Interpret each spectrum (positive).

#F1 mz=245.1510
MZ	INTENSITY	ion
72.082	1000	C4H10N+
116.071	88	C5H10NO2+
245.150	228	C11H21N2O4+ (precursor)
Identity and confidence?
Composition C11H21N2O4+; not identified further. Elutes at 1.4 min.

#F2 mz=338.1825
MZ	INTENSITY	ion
74.061	238	C3H8NO+
85.029	101	C4H5O2+
88.076	260	C4H10NO+
97.029	71	C5H5O2+
98.061	136	C5H8NO+
112.076	127	C6H10NO+
118.087	303	C5H12NO2+
132.102	220	C6H14NO2+
142.087	72	C7H12NO2+
146.081	91	C6H12NO3+
160.097	795	C7H14NO3+
162.076	120	C6H12NO4+
174.113	485	C8H16NO3+
305.134	69
306.155	111	C13H24NO7+
308.134	82	C12H22NO8+
320.170	161	C14H26NO7+
338.181	1000	C14H28NO8+ (precursor)
Identity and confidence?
Composition C14H28NO8+; not identified further. Class: Organooxygen compounds. Elutes at 1.4 min.

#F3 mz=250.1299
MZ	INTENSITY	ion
74.061	90	C3H8NO+
84.045	145	C4H6NO+
98.061	115	C5H8NO+
126.055	464	C6H8NO2+
127.039	178	C6H7O3+
138.055	1000	C7H8NO2+
144.066	93	C6H10NO3+
158.081	156	C7H12NO3+
161.096	310
168.066	427	C8H10NO3+
182.082	111	C9H12NO3+
200.056	110
200.092	183	C9H14NO4+
218.103	195	C9H16NO5+
232.118	144	C10H18NO5+
248.128	144
248.164	118
250.129	314	C10H20NO6+ (precursor)
What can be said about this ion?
C10H20NO6+; most likely C10H19NO6 as [M+H]+. No structure assigned. Elutes at 1.4 min.

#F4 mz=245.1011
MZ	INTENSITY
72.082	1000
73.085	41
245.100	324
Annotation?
Unknown. Elutes at 1.4 min.

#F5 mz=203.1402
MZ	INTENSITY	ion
74.061	84	C3H8NO+
84.045	92	C4H6NO+
84.081	304	C5H10N+
98.061	44	C5H8NO+
104.071	42	C4H10NO2+
126.055	188	C6H8NO2+
126.092	1000	C7H12NO+
127.095	66
128.071	62	C6H10NO2+
138.055	237
142.086	48	C7H12NO2+
143.118	68	C7H15N2O+
144.066	100	C6H10NO3+
144.102	42	C7H14NO2+
168.066	49
186.076	54
201.074	163
203.139	350	C9H19N2O3+ (precursor)
Which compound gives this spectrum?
Composition C9H19N2O3+; not identified further. Elutes at 1.4 min.

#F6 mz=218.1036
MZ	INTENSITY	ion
72.082	148	C4H10N+
84.045	172	C4H6NO+
86.061	191	C4H8NO+
88.040	161	C3H6NO2+
98.061	113	C5H8NO+
111.045	233	C6H7O2+
126.055	383	C6H8NO2+
128.071	137	C6H10NO2+
138.055	1000	C7H8NO2+
140.071	121	C7H10NO2+
149.108	252
155.070	236	C8H11O3+
158.081	195	C7H12NO3+
168.066	246	C8H10NO3+
173.081	158	C8H13O4+
187.108	166
200.092	125	C9H14NO4+
218.103	215	C9H16NO5+ (precursor)
What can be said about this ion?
Composition C9H16NO5+; not identified further. Elutes at 1.4 min.

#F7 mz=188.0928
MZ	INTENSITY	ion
83.050	300	C5H7O+
84.045	690	C4H6NO+
85.029	412	C4H5O2+
98.061	239	C5H8NO+
99.045	227	C5H7O2+
110.061	253	C6H8NO+
111.044	518	C6H7O2+
116.071	632	C5H10NO2+
126.055	513	C6H8NO2+
127.039	255	C6H7O3+
128.071	1000	C6H10NO2+
138.055	389	C7H8NO2+
144.066	318	C6H10NO3+
163.940	474
170.081	246	C8H12NO3+
171.023	375
186.076	232
188.092	650	C8H14NO4+ (precursor)
Which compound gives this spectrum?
Composition C8H14NO4+; not identified further. Elutes at 1.5 min.

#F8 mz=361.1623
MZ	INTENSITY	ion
152.071	10	C8H10NO2+
184.084	12
244.106	29	C10H16N2O5+•
268.106	20	C12H16N2O5+•
269.114	117	C12H17N2O5+
270.117	19
286.117	12	C12H18N2O6+•
293.113	11	C14H17N2O5+
296.101	46	C13H16N2O6+•
297.108	19	C13H17N2O6+
304.140	13	C13H22NO7+
315.119	16	C13H19N2O7+
317.134	49	C13H21N2O7+
328.127	65	C14H20N2O7+•
329.131	14
331.150	14	C14H23N2O7+
346.138	41	C14H22N2O8+•
361.161	1000	C15H25N2O8+ (precursor)
What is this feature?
C15H25N2O8+; most likely C15H24N2O8 as [M+H]+. No structure assigned. Elutes at 1.5 min.

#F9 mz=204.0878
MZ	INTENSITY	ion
74.061	205	C3H8NO+
84.045	44	C4H6NO+
84.081	296	C5H10N+
104.071	116	C4H10NO2+
126.055	81	C6H8NO2+
126.092	1000	C7H12NO+
127.095	69
138.055	78	C7H8NO2+
143.118	68
What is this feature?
Composition C8H14NO5+; not identified further. Elutes at 1.5 min.

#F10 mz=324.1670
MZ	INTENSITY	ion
74.061	222	C3H8NO+
87.045	145	C4H7O2+
88.040	362	C3H6NO2+
98.061	150	C5H8NO+
116.071	276	C5H10NO2+
124.087	165
130.087	448	C6H12NO2+
146.081	495	C6H12NO3+
158.081	165	C7H12NO3+
160.097	306	C7H14NO3+
180.069	312
274.129	248	C12H20NO6+
292.139	1000	C12H22NO7+
306.155	375	C13H24NO7+
307.124	139
322.166	185
322.213	324
324.165	905	C13H26NO8+ (precursor)
Which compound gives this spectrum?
C13H26NO8+; most likely C13H25NO8 as [M+H]+. No structure assigned. Elutes at 1.5 min.

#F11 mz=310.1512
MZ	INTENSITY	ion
74.061	199	C3H8NO+
85.029	250	C4H5O2+
87.045	117	C4H7O2+
97.029	113	C5H5O2+
99.045	192	C5H7O2+
111.045	110	C6H7O2+
116.071	322	C5H10NO2+
127.039	141	C6H7O3+
132.102	124	C6H14NO2+
260.113	159	C11H18NO6+
274.129	170	C12H20NO6+
278.124	330	C11H20NO7+
291.098	140
292.140	464	C12H22NO7+
293.114	135
308.150	188
308.186	231
310.149	1000	C12H24NO8+ (precursor)
What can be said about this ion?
Composition C12H24NO8+; not identified further. Elutes at 1.5 min.

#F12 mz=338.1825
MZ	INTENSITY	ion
58.066	201	C3H8N+
74.061	222	C3H8NO+
85.029	157	C4H5O2+
87.045	153	C4H7O2+
88.076	162	C4H10NO+
98.061	180	C5H8NO+
111.045	143	C6H7O2+
118.087	196	C5H12NO2+
126.055	144	C6H8NO2+
130.087	172	C6H12NO2+
144.102	230	C7H14NO2+
146.081	212	C6H12NO3+
160.097	894	C7H14NO3+
174.113	269	C8H16NO3+
306.155	692	C13H24NO7+
321.109	204
336.180	261
338.180	1000	C14H28NO8+ (precursor)
What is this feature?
Composition C14H28NO8+; not identified further. Elutes at 1.5 min.

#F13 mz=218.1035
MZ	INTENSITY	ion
60.045	401	C2H6NO+
83.050	312	C5H7O+
85.029	407	C4H5O2+
98.061	558	C5H8NO+
99.045	378	C5H7O2+
111.044	779	C6H7O2+
113.060	492	C6H9O2+
126.055	590	C6H8NO2+
128.071	470	C6H10NO2+
129.055	340	C6H9O3+
138.055	548	C7H8NO2+
140.071	1000	C7H10NO2+
144.958	608
155.070	626	C8H11O3+
170.081	329	C8H12NO3+
173.081	460	C8H13O4+
188.092	400	C8H14NO4+
218.102	662	C9H16NO5+ (precursor)
Annotation?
Composition C9H16NO5+; not identified further. Elutes at 1.5 min.

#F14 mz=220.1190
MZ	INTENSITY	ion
60.045	675	C2H6NO+
72.082	402	C4H10N+
83.050	407	C5H7O+
85.029	920	C4H5O2+
98.061	410	C5H8NO+
99.045	508	C5H7O2+
111.045	901	C6H7O2+
113.060	451	C6H9O2+
126.055	419	C6H8NO2+
128.071	1000	C6H10NO2+
129.055	498	C6H9O3+
140.071	474	C7H10NO2+
146.081	420	C6H12NO3+
149.108	766
170.081	859	C8H12NO3+
188.092	886	C8H14NO4+
218.118	467
220.118	442	C9H18NO5+ (precursor)
Best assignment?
C9H18NO5+; most likely C9H17NO5 as [M+H]+. No structure assigned. Elutes at 1.6 min.

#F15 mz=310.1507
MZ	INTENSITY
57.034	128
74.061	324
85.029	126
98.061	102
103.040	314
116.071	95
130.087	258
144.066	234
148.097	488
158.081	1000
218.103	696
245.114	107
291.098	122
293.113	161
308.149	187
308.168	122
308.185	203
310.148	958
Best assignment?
No confident match or formula. Elutes at 1.6 min.

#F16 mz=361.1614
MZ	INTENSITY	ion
184.085	15
213.087	11	C9H13N2O4+
244.105	30	C10H16N2O5+•
268.105	26	C12H16N2O5+•
269.113	152	C12H17N2O5+
270.116	17
286.116	7
287.124	13	C12H19N2O6+
293.113	17	C14H17N2O5+
296.100	46	C13H16N2O6+•
297.107	18	C13H17N2O6+
315.118	16	C13H19N2O7+
316.125	9
328.126	73	C14H20N2O7+•
329.131	18
331.149	17	C14H23N2O7+
346.137	42	C14H22N2O8+•
361.160	1000	C15H25N2O8+ (precursor)
What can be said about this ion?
C15H25N2O8+; most likely C15H24N2O8 as [M+H]+. No structure assigned. Class: Carboxylic acids and derivatives. Elutes at 1.6 min.

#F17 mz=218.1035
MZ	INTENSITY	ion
60.045	182	C2H6NO+
70.066	106	C4H8N+
84.045	110	C4H6NO+
102.055	152	C4H8NO2+
111.044	176	C6H7O2+
126.055	268	C6H8NO2+
127.050	146
128.071	127	C6H10NO2+
130.086	1000	C6H12NO2+
138.055	603	C7H8NO2+
144.066	149	C6H10NO3+
155.070	118	C8H11O3+
162.076	214	C6H12NO4+
168.066	130	C8H10NO3+
173.081	89	C8H13O4+
186.076	100	C8H12NO4+
188.092	81	C8H14NO4+
218.102	128	C9H16NO5+ (precursor)
What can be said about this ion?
Composition C9H16NO5+; not identified further. Possibly formed in the source. Elutes at 1.7 min.

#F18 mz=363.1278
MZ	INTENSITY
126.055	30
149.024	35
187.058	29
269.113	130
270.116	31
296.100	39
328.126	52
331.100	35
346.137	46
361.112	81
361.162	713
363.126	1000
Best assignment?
Unassigned. Elutes at 1.7 min.

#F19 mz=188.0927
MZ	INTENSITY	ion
60.045	113	C2H6NO+
70.066	217	C4H8N+
72.081	134	C4H10N+
83.050	156	C5H7O+
84.045	340	C4H6NO+
85.029	198	C4H5O2+
86.097	270	C5H12N+
111.044	215	C6H7O2+
126.055	294	C6H8NO2+
127.087	118
128.071	327	C6H10NO2+
130.086	1000	C6H12NO2+
138.055	139	C7H8NO2+
146.081	143	C6H12NO3+
163.940	180
170.081	187	C8H12NO3+
186.149	109
188.092	266	C8H14NO4+ (precursor)
Identity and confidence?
Composition C8H14NO4+; not identified further. Elutes at 1.7 min.

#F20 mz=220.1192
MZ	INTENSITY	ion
60.045	295	C2H6NO+
83.050	295	C5H7O+
84.045	369	C4H6NO+
85.029	292	C4H5O2+
102.055	704	C4H8NO2+
110.060	286	C6H8NO+
111.044	501	C6H7O2+
126.055	592	C6H8NO2+
127.050	672
128.071	713	C6H10NO2+
138.055	621	C7H8NO2+
146.081	259	C6H12NO3+
149.107	216
158.081	741	C7H12NO3+
162.076	1000	C6H12NO4+
170.081	640	C8H12NO3+
188.092	684	C8H14NO4+
218.118	495
Annotation?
C9H18NO5+; most likely C9H17NO5 as [M+H]+. No structure assigned. Elutes at 1.8 min.

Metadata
Listed for the study as a whole: Synechococcus, environmental samples
Acquired on: Q Exactive HF-X
Preparation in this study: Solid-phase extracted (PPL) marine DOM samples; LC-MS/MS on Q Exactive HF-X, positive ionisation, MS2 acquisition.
Study design: Interlaboratory comparison of LC-MS analysis of marine dissolved organic matter and algal extracts. Runs are replicate injections of DOM samples and blanks from one lab in positive mode.
Run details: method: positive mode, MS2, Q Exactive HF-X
Project: DOM Interlab-LCMS 2021 - lab 18
MassIVE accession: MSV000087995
